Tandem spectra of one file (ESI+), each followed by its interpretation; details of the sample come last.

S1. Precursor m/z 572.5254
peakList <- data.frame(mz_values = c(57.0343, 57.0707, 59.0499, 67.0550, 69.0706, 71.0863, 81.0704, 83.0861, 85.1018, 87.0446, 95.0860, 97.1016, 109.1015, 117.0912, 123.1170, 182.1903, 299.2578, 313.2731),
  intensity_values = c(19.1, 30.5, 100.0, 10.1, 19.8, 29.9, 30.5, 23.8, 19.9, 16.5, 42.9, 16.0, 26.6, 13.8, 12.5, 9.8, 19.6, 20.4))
[M+NH4]+ of DG 15:0_16:0, C34H66O5 (rule-based lipid annotation). The spectrum gives chain length, not branching or attachment site. Retention 57.8 min.
Assigned peaks: 57.0343 = C3H5O+ | 57.0707 = C4H9+ | 59.0499 = C3H7O+ | 67.0550 = C5H7+ | 69.0706 = C5H9+ | 71.0863 = C5H11+ | 81.0704 = C6H9+ | 83.0861 = C6H11+ | 85.1018 = C6H13+ | 87.0446 = C4H7O2+ | 95.0860 = C7H11+ | 97.1016 = C7H13+ | 109.1015 = C8H13+ | 117.0912 = C6H13O2+ | 123.1170 = C9H15+ | 182.1903 = C12H24N+

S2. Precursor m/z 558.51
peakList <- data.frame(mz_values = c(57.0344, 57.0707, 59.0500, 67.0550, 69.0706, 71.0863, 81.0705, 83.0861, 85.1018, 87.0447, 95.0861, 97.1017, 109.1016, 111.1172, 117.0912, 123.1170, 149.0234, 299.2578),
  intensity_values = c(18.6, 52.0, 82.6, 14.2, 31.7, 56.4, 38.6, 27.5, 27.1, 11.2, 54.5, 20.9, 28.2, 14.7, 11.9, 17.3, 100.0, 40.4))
Level 3: DG 15:0_15:0 | C33H64O5 | [M+NH4]+. Retention 57.7 min.
Assigned peaks: 57.0344 = C3H5O+ | 57.0707 = C4H9+ | 59.0500 = C3H7O+ | 67.0550 = C5H7+ | 69.0706 = C5H9+ | 71.0863 = C5H11+ | 81.0705 = C6H9+ | 83.0861 = C6H11+ | 85.1018 = C6H13+ | 87.0447 = C4H7O2+ | 95.0861 = C7H11+ | 97.1017 = C7H13+ | 109.1016 = C8H13+ | 111.1172 = C8H15+ | 117.0912 = C6H13O2+ | 123.1170 = C9H15+

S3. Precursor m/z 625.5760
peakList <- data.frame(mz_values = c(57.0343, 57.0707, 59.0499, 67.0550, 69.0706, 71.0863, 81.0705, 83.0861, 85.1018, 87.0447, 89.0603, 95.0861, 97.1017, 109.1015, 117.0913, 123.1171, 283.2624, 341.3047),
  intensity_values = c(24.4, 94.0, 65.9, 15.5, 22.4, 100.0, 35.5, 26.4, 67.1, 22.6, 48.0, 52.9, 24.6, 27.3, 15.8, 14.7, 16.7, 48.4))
Tentative: DG 18:0_18:0 (C39H76O5, [M+H]+). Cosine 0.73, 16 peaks. Retention 65.3 min.
Assigned peaks: 57.0707 = C4H9+ | 67.0550 = C5H7+ | 69.0706 = C5H9+ | 71.0863 = C5H11+ | 81.0705 = C6H9+ | 83.0861 = C6H11+ | 85.1018 = C6H13+ | 95.0861 = C7H11+ | 97.1017 = C7H13+ | 109.1015 = C8H13+ | 123.1171 = C9H15+

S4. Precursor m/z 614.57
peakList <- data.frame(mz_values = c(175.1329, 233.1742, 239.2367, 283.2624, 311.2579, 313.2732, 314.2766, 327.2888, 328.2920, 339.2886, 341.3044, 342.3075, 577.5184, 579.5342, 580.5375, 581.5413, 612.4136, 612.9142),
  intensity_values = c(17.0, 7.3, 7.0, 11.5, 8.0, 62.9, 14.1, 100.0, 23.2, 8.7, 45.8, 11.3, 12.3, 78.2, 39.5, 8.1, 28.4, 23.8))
Lipid: DG 34:0 (C37H72O5, [M+NH4]+). Retention 62.4 min.
Assigned peaks: 175.1329 = C9H19O3+

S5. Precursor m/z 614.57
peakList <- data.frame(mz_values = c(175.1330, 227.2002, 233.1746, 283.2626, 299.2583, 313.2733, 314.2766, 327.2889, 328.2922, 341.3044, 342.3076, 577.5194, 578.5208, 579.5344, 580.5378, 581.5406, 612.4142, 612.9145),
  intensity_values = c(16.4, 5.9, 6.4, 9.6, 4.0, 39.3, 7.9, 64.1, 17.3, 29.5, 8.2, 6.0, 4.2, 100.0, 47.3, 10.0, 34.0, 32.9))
[M+NH4]+ of DG 34:0, C37H72O5 (rule-based lipid annotation). Retention 63.0 min.
Assigned peaks: 175.1330 = C9H19O3+

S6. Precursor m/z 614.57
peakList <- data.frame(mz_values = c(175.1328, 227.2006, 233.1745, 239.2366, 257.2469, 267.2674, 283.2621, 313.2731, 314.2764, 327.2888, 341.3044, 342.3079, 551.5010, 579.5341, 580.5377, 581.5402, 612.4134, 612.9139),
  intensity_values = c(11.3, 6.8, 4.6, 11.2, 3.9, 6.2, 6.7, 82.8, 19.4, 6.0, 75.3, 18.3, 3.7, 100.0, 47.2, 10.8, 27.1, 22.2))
diacylglycerol; DG 16:0_18:0; C37H72O5; [M+NH4]+. Retention 64.0 min.
Assigned peaks: 175.1328 = C9H19O3+ | 227.2006 = C14H27O2+

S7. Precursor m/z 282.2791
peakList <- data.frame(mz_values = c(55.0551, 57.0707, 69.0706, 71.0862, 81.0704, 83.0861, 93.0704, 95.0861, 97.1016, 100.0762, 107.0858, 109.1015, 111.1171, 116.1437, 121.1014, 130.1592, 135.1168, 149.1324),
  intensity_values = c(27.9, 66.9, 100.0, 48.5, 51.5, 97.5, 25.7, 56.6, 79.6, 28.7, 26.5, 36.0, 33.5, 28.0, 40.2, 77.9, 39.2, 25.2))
[M+H]+ of FA 18:1 amide, C18H35NO; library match, given at the level the spectrum supports. Retention 62.2 min.
Assigned peaks: 55.0551 = C4H7+ | 57.0707 = C4H9+ | 69.0706 = C5H9+ | 71.0862 = C5H11+ | 81.0704 = C6H9+ | 83.0861 = C6H11+ | 93.0704 = C7H9+ | 95.0861 = C7H11+ | 97.1016 = C7H13+ | 100.0762 = C5H10NO+ | 107.0858 = C8H11+ | 109.1015 = C8H13+ | 111.1171 = C8H15+ | 121.1014 = C9H13+ | 135.1168 = C10H15+ | 149.1324 = C11H17+

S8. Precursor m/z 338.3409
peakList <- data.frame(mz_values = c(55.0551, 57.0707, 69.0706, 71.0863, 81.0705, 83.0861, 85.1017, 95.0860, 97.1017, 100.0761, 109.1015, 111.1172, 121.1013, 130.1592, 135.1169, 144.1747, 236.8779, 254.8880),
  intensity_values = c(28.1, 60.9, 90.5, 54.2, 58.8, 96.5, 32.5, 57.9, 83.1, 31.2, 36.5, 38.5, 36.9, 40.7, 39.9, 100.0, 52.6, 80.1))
Best formula C22H43NO as [M+H]+; not identified further. Retention 65.0 min.
Assigned peaks: 55.0551 = C4H7+ | 57.0707 = C4H9+ | 69.0706 = C5H9+ | 71.0863 = C5H11+ | 81.0705 = C6H9+ | 83.0861 = C6H11+ | 85.1017 = C6H13+ | 95.0860 = C7H11+ | 97.1017 = C7H13+ | 100.0761 = C5H10NO+ | 109.1015 = C8H13+ | 111.1172 = C8H15+ | 121.1013 = C9H13+ | 130.1592 = C8H20N+ | 135.1169 = C10H15+ | 144.1747 = C9H22N+

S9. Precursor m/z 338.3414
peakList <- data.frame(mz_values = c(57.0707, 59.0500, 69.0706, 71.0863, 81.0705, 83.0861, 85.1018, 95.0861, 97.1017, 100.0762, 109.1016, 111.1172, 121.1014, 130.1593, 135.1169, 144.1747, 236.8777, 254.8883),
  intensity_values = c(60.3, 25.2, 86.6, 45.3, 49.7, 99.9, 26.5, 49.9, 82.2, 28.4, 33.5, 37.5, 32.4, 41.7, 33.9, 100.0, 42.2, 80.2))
Formula only (level 4): C22H43NO, [M+H]+. Retention 68.6 min.
Assigned peaks: 57.0707 = C4H9+ | 59.0500 = C3H7O+ | 69.0706 = C5H9+ | 71.0863 = C5H11+ | 81.0705 = C6H9+ | 83.0861 = C6H11+ | 85.1018 = C6H13+ | 95.0861 = C7H11+ | 97.1017 = C7H13+ | 100.0762 = C5H10NO+ | 109.1016 = C8H13+ | 111.1172 = C8H15+ | 121.1014 = C9H13+ | 130.1593 = C8H20N+ | 135.1169 = C10H15+ | 144.1747 = C9H22N+

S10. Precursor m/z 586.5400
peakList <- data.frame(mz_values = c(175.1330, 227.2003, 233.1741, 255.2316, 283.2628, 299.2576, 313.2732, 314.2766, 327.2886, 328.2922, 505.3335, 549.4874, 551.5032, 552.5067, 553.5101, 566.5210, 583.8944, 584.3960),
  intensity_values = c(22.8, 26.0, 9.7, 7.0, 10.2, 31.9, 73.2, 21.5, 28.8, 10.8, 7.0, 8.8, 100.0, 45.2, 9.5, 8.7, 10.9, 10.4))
Lipid: DG 32:0 (C35H68O5, [M+NH4]+). Retention 60.9 min.
Assigned peaks: 175.1330 = C9H19O3+

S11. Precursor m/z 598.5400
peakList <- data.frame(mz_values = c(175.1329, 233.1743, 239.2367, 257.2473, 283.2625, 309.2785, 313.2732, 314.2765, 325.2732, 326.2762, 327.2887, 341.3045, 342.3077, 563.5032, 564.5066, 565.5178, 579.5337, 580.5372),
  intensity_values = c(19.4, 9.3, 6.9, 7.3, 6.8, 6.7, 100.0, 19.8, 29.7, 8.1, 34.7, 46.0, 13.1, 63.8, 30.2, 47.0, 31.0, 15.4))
Fragments are those of a diacylglycerol. Mass fits DG 33:1, C36H68O5, as [M+NH4]+. Retention 61.1 min.
Assigned peaks: 175.1329 = C9H19O3+

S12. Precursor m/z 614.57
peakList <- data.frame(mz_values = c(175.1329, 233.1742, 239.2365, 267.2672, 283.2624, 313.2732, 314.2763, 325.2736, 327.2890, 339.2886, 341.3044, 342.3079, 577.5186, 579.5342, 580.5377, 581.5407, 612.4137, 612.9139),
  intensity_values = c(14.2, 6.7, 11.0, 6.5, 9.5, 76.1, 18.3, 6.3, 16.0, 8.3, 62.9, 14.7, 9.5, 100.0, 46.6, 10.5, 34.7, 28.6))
diacylglycerol; DG 16:0_18:0; C37H72O5; [M+NH4]+. Retention 60.5 min.
Assigned peaks: 175.1329 = C9H19O3+

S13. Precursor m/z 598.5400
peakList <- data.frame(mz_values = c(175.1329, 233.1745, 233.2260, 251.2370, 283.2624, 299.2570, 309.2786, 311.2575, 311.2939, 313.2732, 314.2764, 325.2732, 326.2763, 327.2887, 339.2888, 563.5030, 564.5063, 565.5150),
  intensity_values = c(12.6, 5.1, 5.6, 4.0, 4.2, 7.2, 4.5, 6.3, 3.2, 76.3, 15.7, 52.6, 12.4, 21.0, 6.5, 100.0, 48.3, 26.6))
Lipid: DG 16:0_17:1 (C36H68O5, [M+NH4]+). Retention 59.7 min.
Assigned peaks: 175.1329 = C9H19O3+

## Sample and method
Organism: Theonella swinhoei
MS platform: Q Exactive
Study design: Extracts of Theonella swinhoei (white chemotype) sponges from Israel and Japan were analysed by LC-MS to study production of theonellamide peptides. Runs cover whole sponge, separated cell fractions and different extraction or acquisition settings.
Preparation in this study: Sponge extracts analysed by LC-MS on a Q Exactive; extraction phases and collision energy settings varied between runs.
Dataset: Theonella swinhoei (white chemotype)
